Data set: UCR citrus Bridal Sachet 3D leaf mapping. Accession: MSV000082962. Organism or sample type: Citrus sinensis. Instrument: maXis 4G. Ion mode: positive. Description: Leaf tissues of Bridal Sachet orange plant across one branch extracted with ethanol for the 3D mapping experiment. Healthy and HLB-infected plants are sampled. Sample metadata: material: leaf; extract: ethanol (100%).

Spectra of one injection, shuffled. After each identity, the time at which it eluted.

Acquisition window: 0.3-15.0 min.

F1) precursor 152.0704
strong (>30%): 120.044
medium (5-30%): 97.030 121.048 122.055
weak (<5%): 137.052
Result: C8H10NO2+; most likely C8H9NO2 as [M+H]+. No structure assigned. Estimated probability 0.97. RT = 3.5 min.
Candidates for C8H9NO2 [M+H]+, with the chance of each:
- Methyl anthranilate, COC(=O)c1ccccc1N, p=0.34
- (4-methoxycarbonylcyclohexa-2,4-dien-1-ylidene)azanide, COC(=O)C1=CCC(=N)C=C1, p=0.07
- 1-methoxy-3H-2,1-benzoxazole, CON1OCc2ccccc21, p=0.06
- not listed, p=0.53
Assigned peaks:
- 120.044: C7H6NO+ (CH4O lost)

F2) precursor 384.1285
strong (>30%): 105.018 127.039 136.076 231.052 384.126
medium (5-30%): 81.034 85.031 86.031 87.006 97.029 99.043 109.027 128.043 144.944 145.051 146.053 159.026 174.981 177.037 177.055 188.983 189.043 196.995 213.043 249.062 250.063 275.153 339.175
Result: The ion is C17H22NO9+. Estimated probability 0.97. RT = 2.5 min.
Assigned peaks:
- 81.034: C5H5O+
- 87.006: C3H3O3+
- 97.029: C5H5O2+
- 99.043: C5H7O2+
- 105.018: C3H5O4+
- 109.027: C6H5O2+
- 127.039: C6H7O3+
- 136.076: C8H10NO+
- 177.055: C10H9O3+
- 384.126: C17H22NO9+ (precursor)

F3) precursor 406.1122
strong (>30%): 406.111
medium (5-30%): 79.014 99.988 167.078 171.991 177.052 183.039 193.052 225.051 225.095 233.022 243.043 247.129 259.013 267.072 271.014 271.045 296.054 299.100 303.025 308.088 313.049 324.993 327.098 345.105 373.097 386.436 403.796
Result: The ion is C17H21NNaO9+. This ion alone may not settle the call. Estimated probability 0.95. RT = 2.6 min.
Assigned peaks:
- 79.014: C3H4NaO+
- 177.052: C8H10NaO3+
- 225.051: C12H10NaO3+ (C5H11NO6 lost)
- 225.095: C8H17O7+ (C9H4NNaO2 lost)
- 271.045: C11H11O8+ (C6H10NNaO lost)
- 406.111: C17H21NNaO9+ (precursor)

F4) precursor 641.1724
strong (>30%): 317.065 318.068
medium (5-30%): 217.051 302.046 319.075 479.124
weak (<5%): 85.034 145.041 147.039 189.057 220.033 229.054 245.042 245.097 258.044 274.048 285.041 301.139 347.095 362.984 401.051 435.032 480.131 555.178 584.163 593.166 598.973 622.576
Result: The ion is C28H33O17+. Likely class: Flavonoids. Estimated probability 1.00. RT = 2.3 min.
Assigned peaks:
- 217.051: C12H9O4+
- 317.065: C16H13O7+

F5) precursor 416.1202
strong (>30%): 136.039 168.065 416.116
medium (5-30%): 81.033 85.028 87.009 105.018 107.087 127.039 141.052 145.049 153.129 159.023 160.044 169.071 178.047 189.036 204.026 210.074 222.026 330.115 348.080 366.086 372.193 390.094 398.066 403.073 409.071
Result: C17H22NO11+; most likely C17H21NO11 as [M+H]+. No structure assigned. Estimated probability 0.93. RT = 2.6 min.
Assigned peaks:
- 81.033: C5H5O+
- 85.028: C4H5O2+
- 105.018: C3H5O4+
- 107.087: C8H11+
- 127.039: C6H7O3+
- 136.039: C7H6NO2+
- 145.049: C6H9O4+
- 168.065: C8H10NO3+
- 210.074: C10H12NO4+
- 416.116: C17H22NO11+ (precursor)
